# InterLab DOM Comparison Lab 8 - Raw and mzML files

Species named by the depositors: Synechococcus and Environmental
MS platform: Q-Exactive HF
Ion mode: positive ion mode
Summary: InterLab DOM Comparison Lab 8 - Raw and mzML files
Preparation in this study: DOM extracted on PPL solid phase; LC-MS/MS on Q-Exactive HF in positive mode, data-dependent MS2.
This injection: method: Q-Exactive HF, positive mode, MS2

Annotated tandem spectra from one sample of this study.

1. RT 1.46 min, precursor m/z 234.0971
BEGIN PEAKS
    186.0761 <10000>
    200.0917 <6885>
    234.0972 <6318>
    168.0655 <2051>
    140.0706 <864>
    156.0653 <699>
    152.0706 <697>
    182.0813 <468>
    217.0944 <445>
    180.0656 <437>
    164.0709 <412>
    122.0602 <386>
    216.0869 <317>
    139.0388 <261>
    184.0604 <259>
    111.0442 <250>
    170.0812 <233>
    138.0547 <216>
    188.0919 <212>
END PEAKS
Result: Likely formula C9H15NO6 ([M+H]+, ion C9H16NO6+).
Peak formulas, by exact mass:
  140.0706 C7H10NO2+ (loss of C2H6O4)
  152.0706 C8H10NO2+ (loss of CH6O4)
  156.0653 C7H10NO3+ (loss of C2H6O3)
  168.0655 C8H10NO3+ (loss of CH6O3)
  180.0656 C9H10NO3+ (loss of 3 H2O)
  186.0761 C8H12NO4+ (loss of CH4O2)
  234.0972 C9H16NO6+ precursor

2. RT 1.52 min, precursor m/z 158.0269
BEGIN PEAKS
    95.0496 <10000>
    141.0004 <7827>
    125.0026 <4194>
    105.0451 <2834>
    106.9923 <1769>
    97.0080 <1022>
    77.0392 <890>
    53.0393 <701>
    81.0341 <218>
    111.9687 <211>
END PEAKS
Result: Ion formula C6H8NO2S+; adduct and structure open. Class: Benzene and substituted derivatives.
Peak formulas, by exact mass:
  53.0393 C4H5+
  77.0392 C6H5+ (loss of H3NO2S)
  95.0496 C6H7O+ (loss of HNOS)
  141.0004 C6H5O2S+ (loss of NH3)

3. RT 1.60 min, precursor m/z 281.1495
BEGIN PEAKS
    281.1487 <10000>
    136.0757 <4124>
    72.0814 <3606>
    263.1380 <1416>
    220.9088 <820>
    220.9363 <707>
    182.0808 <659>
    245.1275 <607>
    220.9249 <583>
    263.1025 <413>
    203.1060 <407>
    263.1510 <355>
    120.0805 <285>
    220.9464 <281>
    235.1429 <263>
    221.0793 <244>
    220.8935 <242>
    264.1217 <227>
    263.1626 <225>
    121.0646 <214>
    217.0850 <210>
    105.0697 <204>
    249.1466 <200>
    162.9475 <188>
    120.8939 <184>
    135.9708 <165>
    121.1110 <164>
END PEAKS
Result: Likely formula C14H20N2O4 ([M+H]+, ion C14H21N2O4+). Class: Carboxylic acids and derivatives.
Peak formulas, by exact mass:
  72.0814 C4H10N+
  105.0697 C8H9+
  120.0805 C8H10N+
  121.0646 C8H9O+
  136.0757 C8H10NO+
  182.0808 C9H12NO3+ (loss of C5H9NO)
  281.1487 C14H21N2O4+ precursor

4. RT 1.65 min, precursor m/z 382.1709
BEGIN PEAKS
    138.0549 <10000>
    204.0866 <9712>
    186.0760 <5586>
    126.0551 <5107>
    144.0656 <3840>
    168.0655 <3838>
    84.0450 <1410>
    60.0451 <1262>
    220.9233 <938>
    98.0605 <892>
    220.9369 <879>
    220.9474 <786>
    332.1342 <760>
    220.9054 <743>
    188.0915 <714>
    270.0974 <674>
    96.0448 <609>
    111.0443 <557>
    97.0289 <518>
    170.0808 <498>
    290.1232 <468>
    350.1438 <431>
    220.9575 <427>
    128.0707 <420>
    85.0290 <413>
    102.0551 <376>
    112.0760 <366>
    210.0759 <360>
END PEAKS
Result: Likely formula C15H27NO10 ([M+H]+, ion C15H28NO10+). Class: Organooxygen compounds.
Peak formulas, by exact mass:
  60.0451 C2H6NO+
  84.0450 C4H6NO+
  85.0290 C4H5O2+
  96.0448 C5H6NO+
  97.0289 C5H5O2+
  98.0605 C5H8NO+
  111.0443 C6H7O2+
  126.0551 C6H8NO2+
  128.0707 C6H10NO2+
  138.0549 C7H8NO2+
  144.0656 C6H10NO3+
  168.0655 C8H10NO3+
  170.0808 C8H12NO3+
  186.0760 C8H12NO4+
  188.0915 C8H14NO4+
  204.0866 C8H14NO5+
  270.0974 C12H16NO6+
  290.1232 C12H20NO7+ (loss of C3H8O3)
  332.1342 C14H22NO8+ (loss of CH6O2)

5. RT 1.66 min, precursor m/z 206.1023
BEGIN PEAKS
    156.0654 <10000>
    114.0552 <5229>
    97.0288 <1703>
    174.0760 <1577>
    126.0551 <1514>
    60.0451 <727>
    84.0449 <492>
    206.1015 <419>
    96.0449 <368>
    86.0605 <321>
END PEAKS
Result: Ion formula C8H16NO5+; adduct and structure open. Class: Organooxygen compounds.
Peak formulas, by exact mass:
  60.0451 C2H6NO+
  84.0449 C4H6NO+
  97.0288 C5H5O2+
  114.0552 C5H8NO2+ (loss of C3H8O3)
  126.0551 C6H8NO2+ (loss of C2H8O3)
  156.0654 C7H10NO3+ (loss of CH6O2)
  174.0760 C7H12NO4+ (loss of CH4O)
  206.1015 C8H16NO5+ precursor

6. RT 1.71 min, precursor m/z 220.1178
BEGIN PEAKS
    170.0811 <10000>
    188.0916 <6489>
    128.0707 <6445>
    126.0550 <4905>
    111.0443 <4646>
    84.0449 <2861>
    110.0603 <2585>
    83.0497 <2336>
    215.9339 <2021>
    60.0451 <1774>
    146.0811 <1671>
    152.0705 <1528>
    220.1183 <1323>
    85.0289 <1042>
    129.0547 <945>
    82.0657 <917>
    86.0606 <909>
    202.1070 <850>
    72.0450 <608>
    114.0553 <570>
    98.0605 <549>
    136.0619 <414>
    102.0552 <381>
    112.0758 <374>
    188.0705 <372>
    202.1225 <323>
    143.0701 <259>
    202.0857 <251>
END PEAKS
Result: Likely formula C9H17NO5 ([M+H]+, ion C9H18NO5+). Class: Organooxygen compounds.
Peak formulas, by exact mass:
  60.0451 C2H6NO+
  72.0450 C3H6NO+
  82.0657 C5H8N+
  83.0497 C5H7O+
  84.0449 C4H6NO+
  85.0289 C4H5O2+
  86.0606 C4H8NO+
  98.0605 C5H8NO+
  110.0603 C6H8NO+
  111.0443 C6H7O2+
  114.0553 C5H8NO2+
  126.0550 C6H8NO2+ (loss of C3H10O3)
  128.0707 C6H10NO2+ (loss of C3H8O3)
  129.0547 C6H9O3+ (loss of C3H9NO2)
  146.0811 C6H12NO3+ (loss of C3H6O2)
  152.0705 C8H10NO2+ (loss of CH8O3)
  170.0811 C8H12NO3+ (loss of CH6O2)
  188.0916 C8H14NO4+ (loss of CH4O)
  202.1070 C9H16NO4+ (loss of H2O)
  220.1183 C9H18NO5+ precursor

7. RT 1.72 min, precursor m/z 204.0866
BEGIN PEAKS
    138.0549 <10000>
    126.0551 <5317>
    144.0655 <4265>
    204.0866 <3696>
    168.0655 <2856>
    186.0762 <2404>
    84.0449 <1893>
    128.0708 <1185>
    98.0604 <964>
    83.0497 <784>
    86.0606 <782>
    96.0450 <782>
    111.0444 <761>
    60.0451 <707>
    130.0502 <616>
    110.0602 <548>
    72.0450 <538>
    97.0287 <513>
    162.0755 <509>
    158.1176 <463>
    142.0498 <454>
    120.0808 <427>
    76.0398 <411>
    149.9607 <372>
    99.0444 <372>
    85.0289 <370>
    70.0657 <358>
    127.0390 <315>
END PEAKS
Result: Ion formula C8H14NO5+; adduct and structure open. Co-elutes with 4, which gives this ion as a fragment: possibly formed in the source.
Peak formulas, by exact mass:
  60.0451 C2H6NO+
  72.0450 C3H6NO+
  76.0398 C2H6NO2+
  83.0497 C5H7O+
  84.0449 C4H6NO+
  86.0606 C4H8NO+
  96.0450 C5H6NO+
  97.0287 C5H5O2+
  98.0604 C5H8NO+
  110.0602 C6H8NO+ (loss of C2H6O4)
  111.0444 C6H7O2+ (loss of C2H7NO3)
  126.0551 C6H8NO2+ (loss of C2H6O3)
  128.0708 C6H10NO2+ (loss of C2H4O3)
  130.0502 C5H8NO3+ (loss of C3H6O2)
  138.0549 C7H8NO2+ (loss of CH6O3)
  142.0498 C6H8NO3+ (loss of C2H6O2)
  144.0655 C6H10NO3+ (loss of C2H4O2)
  162.0755 C6H12NO4+ (loss of C2H2O)
  168.0655 C8H10NO3+ (loss of 2 H2O)
  186.0762 C8H12NO4+ (loss of H2O)
  204.0866 C8H14NO5+ precursor

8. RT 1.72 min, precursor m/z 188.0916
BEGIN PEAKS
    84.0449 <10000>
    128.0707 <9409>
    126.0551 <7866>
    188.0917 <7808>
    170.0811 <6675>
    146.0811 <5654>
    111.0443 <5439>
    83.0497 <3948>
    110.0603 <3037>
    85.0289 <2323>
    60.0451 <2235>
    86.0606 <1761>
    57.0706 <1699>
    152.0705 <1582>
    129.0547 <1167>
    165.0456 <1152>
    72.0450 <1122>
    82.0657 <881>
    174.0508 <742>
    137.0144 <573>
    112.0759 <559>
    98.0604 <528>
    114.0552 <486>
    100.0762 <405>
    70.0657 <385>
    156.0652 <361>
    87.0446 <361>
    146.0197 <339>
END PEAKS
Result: Ion formula C8H14NO4+; adduct and structure open. Class: Organooxygen compounds. Possibly formed in the source. Co-elutes with 6, which gives this ion as a fragment: possibly formed in the source.
Peak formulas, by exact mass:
  57.0706 C4H9+
  60.0451 C2H6NO+
  72.0450 C3H6NO+
  82.0657 C5H8N+
  83.0497 C5H7O+
  84.0449 C4H6NO+
  85.0289 C4H5O2+
  86.0606 C4H8NO+
  98.0604 C5H8NO+ (loss of C3H6O3)
  100.0762 C5H10NO+ (loss of C3H4O3)
  110.0603 C6H8NO+ (loss of C2H6O3)
  111.0443 C6H7O2+ (loss of C2H7NO2)
  112.0759 C6H10NO+ (loss of C2H4O3)
  114.0552 C5H8NO2+ (loss of C3H6O2)
  126.0551 C6H8NO2+ (loss of C2H6O2)
  128.0707 C6H10NO2+ (loss of C2H4O2)
  129.0547 C6H9O3+ (loss of C2H5NO)
  146.0811 C6H12NO3+ (loss of C2H2O)
  152.0705 C8H10NO2+ (loss of 2 H2O)
  170.0811 C8H12NO3+ (loss of H2O)
  188.0917 C8H14NO4+ precursor
